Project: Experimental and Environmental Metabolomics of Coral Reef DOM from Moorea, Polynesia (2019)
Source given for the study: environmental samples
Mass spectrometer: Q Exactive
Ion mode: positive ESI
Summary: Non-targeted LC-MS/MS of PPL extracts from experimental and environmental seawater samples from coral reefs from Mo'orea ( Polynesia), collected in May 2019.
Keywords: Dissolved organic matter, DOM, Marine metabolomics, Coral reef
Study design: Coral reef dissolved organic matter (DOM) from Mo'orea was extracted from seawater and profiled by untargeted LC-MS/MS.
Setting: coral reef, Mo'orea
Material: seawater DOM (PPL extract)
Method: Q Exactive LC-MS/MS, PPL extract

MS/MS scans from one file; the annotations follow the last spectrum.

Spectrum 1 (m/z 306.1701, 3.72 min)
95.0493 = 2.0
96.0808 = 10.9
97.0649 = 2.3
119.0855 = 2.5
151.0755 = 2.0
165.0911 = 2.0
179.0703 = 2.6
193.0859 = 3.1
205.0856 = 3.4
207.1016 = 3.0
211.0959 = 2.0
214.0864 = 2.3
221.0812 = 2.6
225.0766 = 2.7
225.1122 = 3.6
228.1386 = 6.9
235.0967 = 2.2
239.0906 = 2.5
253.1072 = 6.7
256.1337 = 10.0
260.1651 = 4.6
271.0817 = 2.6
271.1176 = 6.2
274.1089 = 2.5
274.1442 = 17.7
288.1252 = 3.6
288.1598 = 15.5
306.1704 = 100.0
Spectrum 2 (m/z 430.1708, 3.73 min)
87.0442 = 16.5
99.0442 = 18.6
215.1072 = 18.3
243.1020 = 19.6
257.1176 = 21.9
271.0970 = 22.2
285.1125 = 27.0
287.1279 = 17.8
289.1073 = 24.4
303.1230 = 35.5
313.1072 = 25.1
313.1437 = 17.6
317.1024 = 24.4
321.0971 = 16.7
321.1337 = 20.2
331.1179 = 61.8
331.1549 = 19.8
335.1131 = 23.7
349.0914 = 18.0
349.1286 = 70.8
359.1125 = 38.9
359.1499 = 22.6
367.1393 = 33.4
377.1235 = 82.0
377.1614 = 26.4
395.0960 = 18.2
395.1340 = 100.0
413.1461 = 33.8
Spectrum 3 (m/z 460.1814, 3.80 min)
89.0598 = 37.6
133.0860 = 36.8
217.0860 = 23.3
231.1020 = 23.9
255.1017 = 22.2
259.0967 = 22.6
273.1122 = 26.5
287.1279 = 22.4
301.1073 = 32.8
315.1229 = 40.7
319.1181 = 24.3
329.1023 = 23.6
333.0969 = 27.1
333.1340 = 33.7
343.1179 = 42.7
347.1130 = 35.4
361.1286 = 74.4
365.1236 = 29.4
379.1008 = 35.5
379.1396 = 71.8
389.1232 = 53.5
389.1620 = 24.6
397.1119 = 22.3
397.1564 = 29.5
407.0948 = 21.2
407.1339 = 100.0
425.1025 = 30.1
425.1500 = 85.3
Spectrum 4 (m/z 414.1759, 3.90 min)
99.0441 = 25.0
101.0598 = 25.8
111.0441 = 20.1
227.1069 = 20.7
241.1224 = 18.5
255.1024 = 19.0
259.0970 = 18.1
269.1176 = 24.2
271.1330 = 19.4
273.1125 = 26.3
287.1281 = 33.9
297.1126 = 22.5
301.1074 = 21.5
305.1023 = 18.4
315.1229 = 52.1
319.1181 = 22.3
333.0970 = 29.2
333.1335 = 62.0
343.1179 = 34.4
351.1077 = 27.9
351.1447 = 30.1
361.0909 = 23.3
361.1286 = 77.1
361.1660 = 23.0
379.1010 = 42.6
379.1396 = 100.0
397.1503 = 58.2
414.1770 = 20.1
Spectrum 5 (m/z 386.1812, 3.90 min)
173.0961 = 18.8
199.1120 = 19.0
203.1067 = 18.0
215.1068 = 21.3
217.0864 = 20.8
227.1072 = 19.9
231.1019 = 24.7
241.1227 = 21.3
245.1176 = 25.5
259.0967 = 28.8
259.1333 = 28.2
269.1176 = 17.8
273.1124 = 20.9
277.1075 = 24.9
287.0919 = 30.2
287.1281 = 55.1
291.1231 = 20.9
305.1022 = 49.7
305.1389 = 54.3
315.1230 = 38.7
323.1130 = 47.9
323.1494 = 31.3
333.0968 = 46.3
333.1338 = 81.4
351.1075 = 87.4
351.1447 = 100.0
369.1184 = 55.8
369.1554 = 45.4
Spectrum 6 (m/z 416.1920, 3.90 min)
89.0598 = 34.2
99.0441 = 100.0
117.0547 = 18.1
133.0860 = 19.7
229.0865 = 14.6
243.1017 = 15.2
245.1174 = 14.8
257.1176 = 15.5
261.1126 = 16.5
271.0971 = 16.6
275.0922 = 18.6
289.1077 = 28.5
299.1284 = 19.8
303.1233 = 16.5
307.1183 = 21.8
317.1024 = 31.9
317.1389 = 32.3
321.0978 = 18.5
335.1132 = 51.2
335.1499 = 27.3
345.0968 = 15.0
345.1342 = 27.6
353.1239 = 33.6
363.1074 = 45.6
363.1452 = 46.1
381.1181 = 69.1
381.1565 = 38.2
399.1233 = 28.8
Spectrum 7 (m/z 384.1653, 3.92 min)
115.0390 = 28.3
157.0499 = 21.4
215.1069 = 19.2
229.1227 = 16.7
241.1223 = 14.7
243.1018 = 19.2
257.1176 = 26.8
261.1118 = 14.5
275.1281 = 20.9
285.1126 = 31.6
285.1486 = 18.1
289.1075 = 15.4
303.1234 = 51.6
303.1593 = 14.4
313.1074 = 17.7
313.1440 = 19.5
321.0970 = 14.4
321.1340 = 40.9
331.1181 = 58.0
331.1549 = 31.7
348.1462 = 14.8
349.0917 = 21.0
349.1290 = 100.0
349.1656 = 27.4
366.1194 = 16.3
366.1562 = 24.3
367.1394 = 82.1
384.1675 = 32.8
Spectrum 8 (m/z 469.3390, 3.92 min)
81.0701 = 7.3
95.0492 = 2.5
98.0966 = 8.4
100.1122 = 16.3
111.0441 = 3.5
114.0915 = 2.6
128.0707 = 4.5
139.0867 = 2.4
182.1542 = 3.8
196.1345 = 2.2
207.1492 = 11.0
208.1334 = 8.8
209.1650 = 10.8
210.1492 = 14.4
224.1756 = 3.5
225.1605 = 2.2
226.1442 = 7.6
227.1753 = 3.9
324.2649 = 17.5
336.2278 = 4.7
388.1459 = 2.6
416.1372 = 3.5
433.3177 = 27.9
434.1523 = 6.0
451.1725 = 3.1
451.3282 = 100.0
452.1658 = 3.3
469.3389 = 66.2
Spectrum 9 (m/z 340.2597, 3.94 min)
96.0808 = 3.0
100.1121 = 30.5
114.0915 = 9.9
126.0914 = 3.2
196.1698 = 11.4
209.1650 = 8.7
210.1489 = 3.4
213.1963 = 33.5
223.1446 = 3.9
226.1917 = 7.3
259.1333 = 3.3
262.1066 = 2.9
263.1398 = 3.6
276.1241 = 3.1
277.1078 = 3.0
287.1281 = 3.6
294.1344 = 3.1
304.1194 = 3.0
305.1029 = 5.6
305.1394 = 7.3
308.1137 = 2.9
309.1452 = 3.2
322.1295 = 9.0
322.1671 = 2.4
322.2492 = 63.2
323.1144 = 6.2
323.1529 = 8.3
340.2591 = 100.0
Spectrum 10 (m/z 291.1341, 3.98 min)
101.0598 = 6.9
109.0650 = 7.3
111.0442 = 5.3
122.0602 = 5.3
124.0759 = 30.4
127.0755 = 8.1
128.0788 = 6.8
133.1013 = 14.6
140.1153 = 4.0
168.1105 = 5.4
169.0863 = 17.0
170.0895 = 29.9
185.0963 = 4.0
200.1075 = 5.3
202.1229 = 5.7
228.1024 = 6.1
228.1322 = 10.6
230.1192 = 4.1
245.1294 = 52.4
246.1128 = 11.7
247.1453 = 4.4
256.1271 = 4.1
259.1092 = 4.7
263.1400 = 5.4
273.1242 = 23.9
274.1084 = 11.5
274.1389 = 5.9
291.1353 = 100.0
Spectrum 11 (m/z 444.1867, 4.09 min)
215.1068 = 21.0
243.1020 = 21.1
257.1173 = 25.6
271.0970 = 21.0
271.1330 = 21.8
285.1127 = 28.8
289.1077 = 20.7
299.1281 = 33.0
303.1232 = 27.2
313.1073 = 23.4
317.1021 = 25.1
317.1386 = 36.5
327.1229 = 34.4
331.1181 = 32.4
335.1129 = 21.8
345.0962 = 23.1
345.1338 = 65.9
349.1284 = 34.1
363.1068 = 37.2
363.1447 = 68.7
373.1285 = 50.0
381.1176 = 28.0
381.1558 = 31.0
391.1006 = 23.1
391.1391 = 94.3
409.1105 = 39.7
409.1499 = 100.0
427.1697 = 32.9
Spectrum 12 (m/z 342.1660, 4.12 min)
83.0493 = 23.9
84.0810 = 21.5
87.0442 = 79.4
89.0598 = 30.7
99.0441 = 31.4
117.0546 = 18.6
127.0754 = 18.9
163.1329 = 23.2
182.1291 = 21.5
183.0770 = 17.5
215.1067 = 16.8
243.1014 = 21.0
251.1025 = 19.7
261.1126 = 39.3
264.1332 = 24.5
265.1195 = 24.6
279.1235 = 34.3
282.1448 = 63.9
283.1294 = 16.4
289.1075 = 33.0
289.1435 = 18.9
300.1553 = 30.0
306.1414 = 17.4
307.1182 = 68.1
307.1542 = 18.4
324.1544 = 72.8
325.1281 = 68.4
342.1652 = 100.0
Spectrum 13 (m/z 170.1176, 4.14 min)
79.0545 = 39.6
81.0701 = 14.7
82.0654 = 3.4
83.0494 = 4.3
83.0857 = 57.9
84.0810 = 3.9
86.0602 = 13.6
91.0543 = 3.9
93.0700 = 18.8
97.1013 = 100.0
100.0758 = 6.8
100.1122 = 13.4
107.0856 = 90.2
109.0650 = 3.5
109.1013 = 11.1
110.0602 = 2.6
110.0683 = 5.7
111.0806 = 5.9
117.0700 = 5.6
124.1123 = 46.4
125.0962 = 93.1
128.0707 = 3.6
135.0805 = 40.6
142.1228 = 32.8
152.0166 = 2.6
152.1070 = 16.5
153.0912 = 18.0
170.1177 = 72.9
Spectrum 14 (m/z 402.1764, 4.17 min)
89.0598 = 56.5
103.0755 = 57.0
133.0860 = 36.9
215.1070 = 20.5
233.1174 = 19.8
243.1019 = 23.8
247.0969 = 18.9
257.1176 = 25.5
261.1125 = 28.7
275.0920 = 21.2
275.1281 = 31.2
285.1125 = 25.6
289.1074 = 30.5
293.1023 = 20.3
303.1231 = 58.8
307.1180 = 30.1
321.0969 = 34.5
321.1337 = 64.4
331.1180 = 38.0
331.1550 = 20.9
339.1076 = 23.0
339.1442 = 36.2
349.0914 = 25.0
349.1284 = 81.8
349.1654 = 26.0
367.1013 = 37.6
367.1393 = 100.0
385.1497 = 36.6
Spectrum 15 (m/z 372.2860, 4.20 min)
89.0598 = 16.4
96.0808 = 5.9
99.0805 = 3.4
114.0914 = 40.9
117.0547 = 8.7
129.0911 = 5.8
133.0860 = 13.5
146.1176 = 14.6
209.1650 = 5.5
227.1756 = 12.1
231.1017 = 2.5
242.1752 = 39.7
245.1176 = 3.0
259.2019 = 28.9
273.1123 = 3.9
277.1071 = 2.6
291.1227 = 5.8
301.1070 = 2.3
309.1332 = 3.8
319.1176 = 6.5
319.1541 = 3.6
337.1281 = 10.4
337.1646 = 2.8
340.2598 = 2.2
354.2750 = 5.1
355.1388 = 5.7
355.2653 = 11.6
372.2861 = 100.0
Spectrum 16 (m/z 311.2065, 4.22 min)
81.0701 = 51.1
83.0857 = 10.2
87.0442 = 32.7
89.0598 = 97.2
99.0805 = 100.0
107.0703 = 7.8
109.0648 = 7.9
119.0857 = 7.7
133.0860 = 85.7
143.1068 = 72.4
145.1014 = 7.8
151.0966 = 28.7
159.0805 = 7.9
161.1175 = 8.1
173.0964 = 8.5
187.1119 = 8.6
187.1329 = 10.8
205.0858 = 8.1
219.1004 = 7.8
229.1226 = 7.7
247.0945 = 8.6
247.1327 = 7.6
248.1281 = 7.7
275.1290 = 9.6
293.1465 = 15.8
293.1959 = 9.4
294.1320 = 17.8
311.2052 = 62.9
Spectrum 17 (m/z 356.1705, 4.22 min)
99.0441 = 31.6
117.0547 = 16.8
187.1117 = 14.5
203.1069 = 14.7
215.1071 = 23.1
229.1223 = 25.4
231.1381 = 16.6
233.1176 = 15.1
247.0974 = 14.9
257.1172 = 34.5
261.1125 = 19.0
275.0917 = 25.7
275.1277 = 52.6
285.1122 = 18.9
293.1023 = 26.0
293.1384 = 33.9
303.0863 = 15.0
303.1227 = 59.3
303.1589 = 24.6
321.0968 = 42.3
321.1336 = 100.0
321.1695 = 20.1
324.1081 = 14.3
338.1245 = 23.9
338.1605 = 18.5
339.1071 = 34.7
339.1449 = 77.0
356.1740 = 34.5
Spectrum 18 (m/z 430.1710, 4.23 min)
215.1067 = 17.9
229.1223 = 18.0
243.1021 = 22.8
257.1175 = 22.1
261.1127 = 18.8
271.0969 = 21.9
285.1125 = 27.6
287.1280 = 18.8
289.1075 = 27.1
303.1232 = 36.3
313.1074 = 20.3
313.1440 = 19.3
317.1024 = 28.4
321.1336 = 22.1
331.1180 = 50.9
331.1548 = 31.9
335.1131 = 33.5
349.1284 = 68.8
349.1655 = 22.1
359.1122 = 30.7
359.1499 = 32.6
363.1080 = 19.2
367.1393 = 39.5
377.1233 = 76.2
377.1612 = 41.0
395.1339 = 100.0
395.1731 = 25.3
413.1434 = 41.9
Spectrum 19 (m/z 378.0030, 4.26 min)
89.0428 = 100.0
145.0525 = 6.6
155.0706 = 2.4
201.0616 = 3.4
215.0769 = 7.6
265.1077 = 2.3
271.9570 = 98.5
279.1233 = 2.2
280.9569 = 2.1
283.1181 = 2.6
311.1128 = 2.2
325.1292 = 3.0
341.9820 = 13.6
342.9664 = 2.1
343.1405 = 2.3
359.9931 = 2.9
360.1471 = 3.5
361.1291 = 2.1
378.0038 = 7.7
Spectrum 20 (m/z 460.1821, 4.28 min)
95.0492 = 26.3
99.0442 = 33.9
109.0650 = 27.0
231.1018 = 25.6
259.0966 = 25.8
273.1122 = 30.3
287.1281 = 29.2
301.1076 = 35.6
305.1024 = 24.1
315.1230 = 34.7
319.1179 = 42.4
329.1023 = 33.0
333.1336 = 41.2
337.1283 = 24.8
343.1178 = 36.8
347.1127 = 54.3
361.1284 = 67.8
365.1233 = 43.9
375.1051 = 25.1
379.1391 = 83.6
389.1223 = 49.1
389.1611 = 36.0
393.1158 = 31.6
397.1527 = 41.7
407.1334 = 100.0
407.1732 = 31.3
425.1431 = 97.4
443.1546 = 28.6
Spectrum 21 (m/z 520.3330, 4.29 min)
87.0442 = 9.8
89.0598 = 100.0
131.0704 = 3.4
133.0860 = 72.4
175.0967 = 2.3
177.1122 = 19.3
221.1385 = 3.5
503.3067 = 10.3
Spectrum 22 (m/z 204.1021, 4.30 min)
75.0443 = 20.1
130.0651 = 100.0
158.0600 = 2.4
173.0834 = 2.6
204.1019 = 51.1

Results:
1 (306.1701): C17H24NO4+; most likely C17H23NO4 as [M+H]+. No structure assigned.
Assigned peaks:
m/z 95.0493 C6H7O+
m/z 96.0808 C6H10N+
m/z 97.0649 C6H9O+
m/z 119.0855 C9H11+ (loss of C8H13NO4)
m/z 151.0755 C9H11O2+ (loss of C8H13NO2)
m/z 165.0911 C10H13O2+ (loss of C7H11NO2)
m/z 179.0703 C10H11O3+ (loss of C7H13NO)
m/z 193.0859 C11H13O3+ (loss of C6H11NO)
m/z 205.0856 C12H13O3+ (loss of C5H11NO)
m/z 207.1016 C12H15O3+ (loss of C5H9NO)
m/z 211.0959 C11H15O4+ (loss of C6H9N)
m/z 221.0812 C12H13O4+ (loss of C5H11N)
m/z 225.1122 C12H17O4+ (loss of C5H7N)
m/z 228.1386 C15H18NO+ (loss of C2H6O3)
m/z 235.0967 C13H15O4+ (loss of C4H9N)
m/z 256.1337 C16H18NO2+ (loss of CH6O2)
m/z 260.1651 C16H22NO2+ (loss of CH2O2)
m/z 274.1442 C16H20NO3+ (loss of CH4O)
m/z 288.1598 C17H22NO3+ (loss of H2O)
m/z 306.1704 C17H24NO4+ precursor
2 (430.1708): C19H28NO10+; most likely C19H24O10 as [M+NH4]+. No structure assigned.
Assigned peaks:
m/z 87.0442 C4H7O2+
m/z 99.0442 C5H7O2+
m/z 215.1072 C14H15O2+
m/z 257.1176 C16H17O3+ (loss of C3H11NO7)
m/z 271.0970 C16H15O4+ (loss of C3H13NO6)
m/z 285.1125 C17H17O4+ (loss of C2H11NO6)
m/z 287.1279 C17H19O4+ (loss of C2H9NO6)
m/z 289.1073 C16H17O5+ (loss of C3H11NO5)
m/z 303.1230 C17H19O5+ (loss of C2H9NO5)
m/z 313.1072 C18H17O5+ (loss of CH11NO5)
m/z 317.1024 C17H17O6+ (loss of C2H11NO4)
m/z 321.0971 C16H17O7+ (loss of C3H11NO3)
m/z 321.1337 C17H21O6+ (loss of C2H7NO4)
m/z 331.1179 C18H19O6+ (loss of CH9NO4)
m/z 335.1131 C17H19O7+ (loss of C2H9NO3)
m/z 349.0914 C17H17O8+ (loss of C2H11NO2)
m/z 349.1286 C18H21O7+ (loss of CH7NO3)
m/z 359.1125 C19H19O7+ (loss of H9NO3)
m/z 367.1393 C18H23O8+ (loss of CH5NO2)
m/z 377.1235 C19H21O8+ (loss of 2 H2O + NH3)
m/z 395.1340 C19H23O9+ (loss of H2O + NH3)
m/z 413.1461 C19H25O10+ (loss of NH3)
3 (460.1814): C20H30NO11+; most likely C20H26O11 as [M+NH4]+. No structure assigned.
Assigned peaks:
m/z 89.0598 C4H9O2+
m/z 133.0860 C6H13O3+
m/z 217.0860 C13H13O3+
m/z 231.1020 C14H15O3+
m/z 287.1279 C17H19O4+ (loss of C3H11NO7)
m/z 301.1073 C17H17O5+ (loss of C3H13NO6)
m/z 315.1229 C18H19O5+ (loss of C2H11NO6)
m/z 319.1181 C17H19O6+ (loss of C3H11NO5)
m/z 329.1023 C18H17O6+ (loss of C2H13NO5)
m/z 333.0969 C17H17O7+ (loss of C3H13NO4)
m/z 333.1340 C18H21O6+ (loss of C2H9NO5)
m/z 343.1179 C19H19O6+ (loss of CH11NO5)
m/z 347.1130 C18H19O7+ (loss of C2H11NO4)
m/z 361.1286 C19H21O7+ (loss of CH9NO4)
m/z 365.1236 C18H21O8+ (loss of C2H9NO3)
m/z 379.1396 C19H23O8+ (loss of CH7NO3)
m/z 389.1232 C20H21O8+ (loss of H9NO3)
m/z 397.1119 C18H21O10+ (loss of C2H9NO)
m/z 407.1339 C20H23O9+ (loss of 2 H2O + NH3)
4 (414.1759): C19H28NO9+; most likely C19H24O9 as [M+NH4]+. No structure assigned.
Assigned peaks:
m/z 99.0441 C5H7O2+
m/z 101.0598 C5H9O2+
m/z 111.0441 C6H7O2+
m/z 227.1069 C15H15O2+ (loss of C4H13NO7)
m/z 241.1224 C16H17O2+ (loss of C3H11NO7)
m/z 255.1024 C16H15O3+ (loss of C3H13NO6)
m/z 269.1176 C17H17O3+ (loss of C2H11NO6)
m/z 271.1330 C17H19O3+ (loss of C2H9NO6)
m/z 273.1125 C16H17O4+ (loss of C3H11NO5)
m/z 287.1281 C17H19O4+ (loss of C2H9NO5)
m/z 297.1126 C18H17O4+ (loss of CH11NO5)
m/z 301.1074 C17H17O5+ (loss of C2H11NO4)
m/z 305.1023 C16H17O6+ (loss of C3H11NO3)
m/z 315.1229 C18H19O5+ (loss of CH9NO4)
m/z 319.1181 C17H19O6+ (loss of C2H9NO3)
m/z 333.0970 C17H17O7+ (loss of C2H11NO2)
m/z 333.1335 C18H21O6+ (loss of CH7NO3)
m/z 343.1179 C19H19O6+ (loss of H9NO3)
m/z 351.1077 C17H19O8+ (loss of C2H9NO)
m/z 351.1447 C18H23O7+ (loss of CH5NO2)
m/z 361.1286 C19H21O7+ (loss of 2 H2O + NH3)
m/z 379.1396 C19H23O8+ (loss of H2O + NH3)
m/z 397.1503 C19H25O9+ (loss of NH3)
m/z 414.1770 C19H28NO9+ precursor
5 (386.1812): C18H28NO8+; most likely C18H24O8 as [M+NH4]+. No structure assigned.
Assigned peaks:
m/z 173.0961 C12H13O+
m/z 199.1120 C14H15O+ (loss of C4H13NO7)
m/z 203.1067 C13H15O2+ (loss of C5H13NO6)
m/z 227.1072 C15H15O2+ (loss of C3H13NO6)
m/z 241.1227 C16H17O2+ (loss of C2H11NO6)
m/z 245.1176 C15H17O3+ (loss of C3H11NO5)
m/z 259.0967 C15H15O4+ (loss of C3H13NO4)
m/z 259.1333 C16H19O3+ (loss of C2H9NO5)
m/z 269.1176 C17H17O3+ (loss of CH11NO5)
m/z 273.1124 C16H17O4+ (loss of C2H11NO4)
m/z 277.1075 C15H17O5+ (loss of C3H11NO3)
m/z 287.0919 C16H15O5+ (loss of C2H13NO3)
m/z 287.1281 C17H19O4+ (loss of CH9NO4)
m/z 291.1231 C16H19O5+ (loss of C2H9NO3)
m/z 305.1022 C16H17O6+ (loss of C2H11NO2)
m/z 305.1389 C17H21O5+ (loss of CH7NO3)
m/z 315.1230 C18H19O5+ (loss of H9NO3)
m/z 323.1130 C16H19O7+ (loss of C2H9NO)
m/z 323.1494 C17H23O6+ (loss of CH5NO2)
m/z 333.1338 C18H21O6+ (loss of 2 H2O + NH3)
m/z 351.1447 C18H23O7+ (loss of H2O + NH3)
m/z 369.1554 C18H25O8+ (loss of NH3)
6 (416.1920): C19H30NO9+; most likely C19H26O9 as [M+NH4]+. No structure assigned.
Assigned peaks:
m/z 89.0598 C4H9O2+
m/z 99.0441 C5H7O2+
m/z 117.0547 C5H9O3+
m/z 133.0860 C6H13O3+
m/z 257.1176 C16H17O3+ (loss of C3H13NO6)
m/z 271.0971 C16H15O4+ (loss of C3H15NO5)
m/z 289.1077 C16H17O5+ (loss of C3H13NO4)
m/z 299.1284 C18H19O4+ (loss of CH11NO5)
m/z 303.1233 C17H19O5+ (loss of C2H11NO4)
m/z 307.1183 C16H19O6+ (loss of C3H11NO3)
m/z 317.1024 C17H17O6+ (loss of C2H13NO3)
m/z 317.1389 C18H21O5+ (loss of CH9NO4)
m/z 321.0978 C16H17O7+ (loss of C3H13NO2)
m/z 335.1132 C17H19O7+ (loss of C2H11NO2)
m/z 335.1499 C18H23O6+ (loss of CH7NO3)
m/z 345.1342 C19H21O6+ (loss of H9NO3)
m/z 353.1239 C17H21O8+ (loss of C2H9NO)
m/z 363.1452 C19H23O7+ (loss of 2 H2O + NH3)
7 (384.1653): Composition C18H26NO8+; not identified further.
Assigned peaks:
m/z 115.0390 C5H7O3+
m/z 157.0499 C7H9O4+
m/z 215.1069 C14H15O2+ (loss of C4H11NO6)
m/z 229.1227 C15H17O2+ (loss of C3H9NO6)
m/z 241.1223 C16H17O2+ (loss of C2H9NO6)
m/z 243.1018 C15H15O3+ (loss of C3H11NO5)
m/z 257.1176 C16H17O3+ (loss of C2H9NO5)
m/z 261.1118 C15H17O4+ (loss of C3H9NO4)
m/z 275.1281 C16H19O4+ (loss of C2H7NO4)
m/z 285.1126 C17H17O4+ (loss of CH9NO4)
m/z 289.1075 C16H17O5+ (loss of C2H9NO3)
m/z 303.1234 C17H19O5+ (loss of CH7NO3)
m/z 313.1074 C18H17O5+ (loss of H9NO3)
m/z 321.0970 C16H17O7+ (loss of C2H9NO)
m/z 321.1340 C17H21O6+ (loss of CH5NO2)
m/z 331.1181 C18H19O6+ (loss of 2 H2O + NH3)
m/z 349.1290 C18H21O7+ (loss of H2O + NH3)
m/z 366.1562 C18H24NO7+ (loss of H2O)
m/z 367.1394 C18H23O8+ (loss of NH3)
m/z 384.1675 C18H26NO8+ precursor
8 (469.3390): C24H45N4O5+; most likely C24H44N4O5 as [M+H]+. No structure assigned.
Assigned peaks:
m/z 81.0701 C6H9+
m/z 98.0966 C6H12N+
m/z 100.1122 C6H14N+
m/z 128.0707 C6H10NO2+
m/z 207.1492 C12H19N2O+
m/z 208.1334 C12H18NO2+
m/z 209.1650 C12H21N2O+
m/z 210.1492 C12H20NO2+
m/z 226.1442 C12H20NO3+
m/z 324.2649 C18H34N3O2+ (loss of C6H11NO3)
m/z 336.2278 C18H30N3O3+ (loss of C6H15NO2)
m/z 433.3177 C24H41N4O3+ (loss of 2 H2O)
m/z 451.3282 C24H43N4O4+ (loss of H2O)
m/z 469.3389 C24H45N4O5+ precursor
9 (340.2597): C18H34N3O3+; most likely C18H33N3O3 as [M+H]+. No structure assigned.
Assigned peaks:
m/z 96.0808 C6H10N+
m/z 100.1121 C6H14N+
m/z 114.0915 C6H12NO+
m/z 126.0914 C7H12NO+
m/z 196.1698 C12H22NO+ (loss of C6H12N2O2)
m/z 209.1650 C12H21N2O+ (loss of C6H13NO2)
m/z 210.1489 C12H20NO2+ (loss of C6H14N2O)
m/z 213.1963 C12H25N2O+ (loss of C6H9NO2)
m/z 223.1446 C12H19N2O2+ (loss of C6H15NO)
m/z 226.1917 C12H24N3O+ (loss of C6H10O2)
m/z 322.2492 C18H32N3O2+ (loss of H2O)
m/z 340.2591 C18H34N3O3+ precursor
Chance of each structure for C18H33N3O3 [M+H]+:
0.17 O=C1CCCCCNC(=O)CCCCC(=O)NCCCCCCN1 (in silico)
0.12 O=C1CCCCCNC(=O)CCCCCNC(=O)CCCCCN1
0.71 something else
10 (291.1341): Composition C15H19N2O4+; not identified further.
Assigned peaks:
m/z 101.0598 C5H9O2+ (loss of C10H10N2O2)
m/z 109.0650 C7H9O+ (loss of C8H10N2O3)
m/z 111.0442 C6H7O2+ (loss of C9H12N2O2)
m/z 122.0602 C7H8NO+ (loss of C8H11NO3)
m/z 124.0759 C7H10NO+ (loss of C8H9NO3)
m/z 127.0755 C7H11O2+ (loss of C8H8N2O2)
m/z 133.1013 C10H13+ (loss of C5H6N2O4)
m/z 169.0863 C9H13O3+ (loss of C6H6N2O)
m/z 185.0963 C13H13O+ (loss of C2H6N2O3)
m/z 200.1075 C13H14NO+ (loss of C2H5NO3)
m/z 202.1229 C13H16NO+ (loss of C2H3NO3)
m/z 228.1024 C14H14NO2+ (loss of CH5NO2)
m/z 245.1294 C14H17N2O2+ (loss of CH2O2)
m/z 246.1128 C14H16NO3+ (loss of CH3NO)
m/z 247.1453 C14H19N2O2+ (loss of CO2)
m/z 263.1400 C14H19N2O3+ (loss of CO)
m/z 273.1242 C15H17N2O3+ (loss of H2O)
m/z 274.1084 C15H16NO4+ (loss of NH3)
m/z 291.1353 C15H19N2O4+ precursor
11 (444.1867): C20H30NO10+; most likely C20H26O10 as [M+NH4]+. No structure assigned.
Assigned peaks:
m/z 215.1068 C14H15O2+
m/z 243.1020 C15H15O3+
m/z 271.1330 C17H19O3+ (loss of C3H11NO7)
m/z 285.1127 C17H17O4+ (loss of C3H13NO6)
m/z 299.1281 C18H19O4+ (loss of C2H11NO6)
m/z 303.1232 C17H19O5+ (loss of C3H11NO5)
m/z 313.1073 C18H17O5+ (loss of C2H13NO5)
m/z 317.1021 C17H17O6+ (loss of C3H13NO4)
m/z 317.1386 C18H21O5+ (loss of C2H9NO5)
m/z 327.1229 C19H19O5+ (loss of CH11NO5)
m/z 331.1181 C18H19O6+ (loss of C2H11NO4)
m/z 335.1129 C17H19O7+ (loss of C3H11NO3)
m/z 345.0962 C18H17O7+ (loss of C2H13NO3)
m/z 345.1338 C19H21O6+ (loss of CH9NO4)
m/z 349.1284 C18H21O7+ (loss of C2H9NO3)
m/z 363.1068 C18H19O8+ (loss of C2H11NO2)
m/z 363.1447 C19H23O7+ (loss of CH7NO3)
m/z 373.1285 C20H21O7+ (loss of H9NO3)
m/z 381.1176 C18H21O9+ (loss of C2H9NO)
m/z 381.1558 C19H25O8+ (loss of CH5NO2)
m/z 391.1391 C20H23O8+ (loss of 2 H2O + NH3)
m/z 409.1499 C20H25O9+ (loss of H2O + NH3)
12 (342.1660): C15H24N3O6+; most likely C15H23N3O6 as [M+H]+. No structure assigned.
Assigned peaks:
m/z 83.0493 C5H7O+
m/z 84.0810 C5H10N+
m/z 87.0442 C4H7O2+
m/z 89.0598 C4H9O2+
m/z 99.0441 C5H7O2+
m/z 117.0546 C5H9O3+
m/z 127.0754 C7H11O2+
m/z 163.1329 C8H19O3+ (loss of C7H5N3O3)
m/z 182.1291 C9H16N3O+ (loss of C6H8O5)
m/z 183.0770 C8H11N2O3+ (loss of C7H13NO3)
m/z 215.1067 C14H15O2+ (loss of CH9N3O4)
m/z 243.1014 C13H13N3O2+•
m/z 251.1025 C12H15N2O4+ (loss of C3H9NO2)
m/z 265.1195 C13H17N2O4+ (loss of C2H7NO2)
m/z 282.1448 C13H20N3O4+ (loss of C2H4O2)
m/z 283.1294 C13H19N2O5+ (loss of C2H5NO)
m/z 289.1435 C15H19N3O3+•
m/z 300.1553 C13H22N3O5+ (loss of C2H2O)
m/z 324.1544 C15H22N3O5+ (loss of H2O)
m/z 342.1652 C15H24N3O6+ precursor
13 (170.1176): Composition C9H16NO2+; not identified further.
Assigned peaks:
m/z 79.0545 C6H7+ (loss of C3H9NO2)
m/z 81.0701 C6H9+ (loss of C3H7NO2)
m/z 83.0494 C5H7O+ (loss of C4H9NO)
m/z 83.0857 C6H11+ (loss of C3H5NO2)
m/z 86.0602 C4H8NO+ (loss of C5H8O)
m/z 93.0700 C7H9+ (loss of C2H7NO2)
m/z 97.1013 C7H13+ (loss of C2H3NO2)
m/z 100.0758 C5H10NO+ (loss of C4H6O)
m/z 100.1122 C6H14N+ (loss of C3H2O2)
m/z 107.0856 C8H11+ (loss of CH5NO2)
m/z 109.1013 C8H13+ (loss of CH3NO2)
m/z 111.0806 C7H11O+ (loss of C2H5NO)
m/z 117.0700 C9H9+ (loss of 2 H2O + NH3)
m/z 124.1123 C8H14N+ (loss of CH2O2)
m/z 125.0962 C8H13O+ (loss of CH3NO)
m/z 135.0805 C9H11O+ (loss of H2O + NH3)
m/z 142.1228 C8H16NO+ (loss of CO)
m/z 152.1070 C9H14NO+ (loss of H2O)
m/z 153.0912 C9H13O2+ (loss of NH3)
m/z 170.1177 C9H16NO2+ precursor
14 (402.1764): C18H28NO9+; most likely C18H24O9 as [M+NH4]+. No structure assigned.
Assigned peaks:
m/z 89.0598 C4H9O2+
m/z 103.0755 C5H11O2+
m/z 133.0860 C6H13O3+
m/z 215.1070 C14H15O2+ (loss of C4H13NO7)
m/z 233.1174 C14H17O3+ (loss of C4H11NO6)
m/z 243.1019 C15H15O3+ (loss of C3H13NO6)
m/z 257.1176 C16H17O3+ (loss of C2H11NO6)
m/z 261.1125 C15H17O4+ (loss of C3H11NO5)
m/z 275.0920 C15H15O5+ (loss of C3H13NO4)
m/z 275.1281 C16H19O4+ (loss of C2H9NO5)
m/z 285.1125 C17H17O4+ (loss of CH11NO5)
m/z 289.1074 C16H17O5+ (loss of C2H11NO4)
m/z 293.1023 C15H17O6+ (loss of C3H11NO3)
m/z 303.1231 C17H19O5+ (loss of CH9NO4)
m/z 307.1180 C16H19O6+ (loss of C2H9NO3)
m/z 321.0969 C16H17O7+ (loss of C2H11NO2)
m/z 321.1337 C17H21O6+ (loss of CH7NO3)
m/z 331.1180 C18H19O6+ (loss of H9NO3)
m/z 339.1076 C16H19O8+ (loss of C2H9NO)
m/z 339.1442 C17H23O7+ (loss of CH5NO2)
m/z 349.1284 C18H21O7+ (loss of 2 H2O + NH3)
m/z 367.1393 C18H23O8+ (loss of H2O + NH3)
m/z 385.1497 C18H25O9+ (loss of NH3)
15 (372.2860): C19H38N3O4+; most likely C19H37N3O4 as [M+H]+. No structure assigned.
Assigned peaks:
m/z 96.0808 C6H10N+
m/z 99.0805 C6H11O+
m/z 114.0914 C6H12NO+
m/z 117.0547 C5H9O3+
m/z 129.0911 C7H13O2+
m/z 146.1176 C7H16NO2+
m/z 209.1650 C12H21N2O+ (loss of C7H17NO3)
m/z 227.1756 C12H23N2O2+ (loss of C7H15NO2)
m/z 242.1752 C13H24NO3+ (loss of C6H14N2O)
m/z 259.2019 C13H27N2O3+ (loss of C6H11NO)
m/z 340.2598 C18H34N3O3+ (loss of CH4O)
m/z 354.2750 C19H36N3O3+ (loss of H2O)
m/z 372.2861 C19H38N3O4+ precursor
Chance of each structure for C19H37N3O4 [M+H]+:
0.16 COC(=O)CCCCCNC(=O)CCCCCNC(=O)CCCCCN (in silico)
0.84 something else
16 (311.2065): C14H31O7+; most likely C14H30O7 as [M+H]+. No structure assigned.
Assigned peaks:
m/z 81.0701 C6H9+
m/z 83.0857 C6H11+
m/z 87.0442 C4H7O2+
m/z 89.0598 C4H9O2+
m/z 99.0805 C6H11O+
m/z 107.0703 C4H11O3+
m/z 109.0648 C7H9O+
m/z 119.0857 C9H11+ (loss of C5H20O7)
m/z 133.0860 C6H13O3+ (loss of C8H18O4)
m/z 143.1068 C8H15O2+ (loss of C6H16O5)
m/z 145.1014 C11H13+ (loss of C3H18O7)
m/z 151.0966 C6H15O4+ (loss of C8H16O3)
m/z 159.0805 C11H11O+ (loss of C3H20O6)
m/z 161.1175 C8H17O3+ (loss of C6H14O4)
m/z 293.1959 C14H29O6+ (loss of H2O)
m/z 311.2052 C14H31O7+ precursor
17 (356.1705): Composition C17H26NO7+; not identified further.
Assigned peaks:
m/z 99.0441 C5H7O2+
m/z 117.0547 C5H9O3+
m/z 187.1117 C13H15O+ (loss of C4H11NO6)
m/z 203.1069 C13H15O2+ (loss of C4H11NO5)
m/z 215.1071 C14H15O2+ (loss of C3H11NO5)
m/z 229.1223 C15H17O2+ (loss of C2H9NO5)
m/z 231.1381 C15H19O2+ (loss of C2H7NO5)
m/z 233.1176 C14H17O3+ (loss of C3H9NO4)
m/z 247.0974 C14H15O4+ (loss of C3H11NO3)
m/z 257.1172 C16H17O3+ (loss of CH9NO4)
m/z 261.1125 C15H17O4+ (loss of C2H9NO3)
m/z 275.0917 C15H15O5+ (loss of C2H11NO2)
m/z 275.1277 C16H19O4+ (loss of CH7NO3)
m/z 285.1122 C17H17O4+ (loss of H9NO3)
m/z 293.1023 C15H17O6+ (loss of C2H9NO)
m/z 293.1384 C16H21O5+ (loss of CH5NO2)
m/z 303.1227 C17H19O5+ (loss of 2 H2O + NH3)
m/z 321.1336 C17H21O6+ (loss of H2O + NH3)
m/z 338.1605 C17H24NO6+ (loss of H2O)
m/z 339.1449 C17H23O7+ (loss of NH3)
m/z 356.1740 C17H26NO7+ precursor
18 (430.1710): C19H28NO10+; most likely C19H24O10 as [M+NH4]+. No structure assigned.
Assigned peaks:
m/z 215.1067 C14H15O2+
m/z 229.1223 C15H17O2+
m/z 257.1175 C16H17O3+ (loss of C3H11NO7)
m/z 261.1127 C15H17O4+ (loss of C4H11NO6)
m/z 271.0969 C16H15O4+ (loss of C3H13NO6)
m/z 285.1125 C17H17O4+ (loss of C2H11NO6)
m/z 287.1280 C17H19O4+ (loss of C2H9NO6)
m/z 289.1075 C16H17O5+ (loss of C3H11NO5)
m/z 303.1232 C17H19O5+ (loss of C2H9NO5)
m/z 313.1074 C18H17O5+ (loss of CH11NO5)
m/z 317.1024 C17H17O6+ (loss of C2H11NO4)
m/z 321.1336 C17H21O6+ (loss of C2H7NO4)
m/z 331.1180 C18H19O6+ (loss of CH9NO4)
m/z 335.1131 C17H19O7+ (loss of C2H9NO3)
m/z 349.1284 C18H21O7+ (loss of CH7NO3)
m/z 359.1122 C19H19O7+ (loss of H9NO3)
m/z 363.1080 C18H19O8+ (loss of CH9NO2)
m/z 367.1393 C18H23O8+ (loss of CH5NO2)
m/z 377.1233 C19H21O8+ (loss of 2 H2O + NH3)
m/z 395.1339 C19H23O9+ (loss of H2O + NH3)
m/z 413.1434 C19H25O10+ (loss of NH3)
19 (378.0030): Unknown.
20 (460.1821): C20H30NO11+; most likely C20H26O11 as [M+NH4]+. No structure assigned.
Assigned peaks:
m/z 95.0492 C6H7O+
m/z 99.0442 C5H7O2+
m/z 109.0650 C7H9O+
m/z 231.1018 C14H15O3+
m/z 287.1281 C17H19O4+ (loss of C3H11NO7)
m/z 301.1076 C17H17O5+ (loss of C3H13NO6)
m/z 315.1230 C18H19O5+ (loss of C2H11NO6)
m/z 319.1179 C17H19O6+ (loss of C3H11NO5)
m/z 329.1023 C18H17O6+ (loss of C2H13NO5)
m/z 333.1336 C18H21O6+ (loss of C2H9NO5)
m/z 337.1283 C17H21O7+ (loss of C3H9NO4)
m/z 343.1178 C19H19O6+ (loss of CH11NO5)
m/z 347.1127 C18H19O7+ (loss of C2H11NO4)
m/z 361.1284 C19H21O7+ (loss of CH9NO4)
m/z 365.1233 C18H21O8+ (loss of C2H9NO3)
m/z 379.1391 C19H23O8+ (loss of CH7NO3)
m/z 389.1223 C20H21O8+ (loss of H9NO3)
m/z 407.1334 C20H23O9+ (loss of 2 H2O + NH3)
m/z 425.1431 C20H25O10+ (loss of H2O + NH3)
m/z 443.1546 C20H27O11+ (loss of NH3)
21 (520.3330): Level 2: undecaethylene glycol | C22H46O12 | [M+NH4]+ | OCCOCCOCCOCCOCCOCCOCCOCCOCCOCCOCCO.
Assigned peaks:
m/z 87.0442 C4H7O2+
m/z 89.0598 C4H9O2+ (*CCOCCO)
m/z 131.0704 C6H11O3+
m/z 133.0860 C6H13O3+ (*CCOCCOCCO)
m/z 175.0967 C8H15O4+
m/z 177.1122 C8H17O4+ (*CCOCCOCCOCCO)
m/z 221.1385 C10H21O5+ (*CCOCCOCCOCCOCCO)
m/z 503.3067 C22H47O12+ (loss of NH3)
22 (204.1021): Composition C12H14NO2+; not identified further.
Assigned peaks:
m/z 75.0443 C3H7O2+ (loss of C9H7N)
m/z 130.0651 C9H8N+ (loss of C3H6O2)
m/z 204.1019 C12H14NO2+ precursor
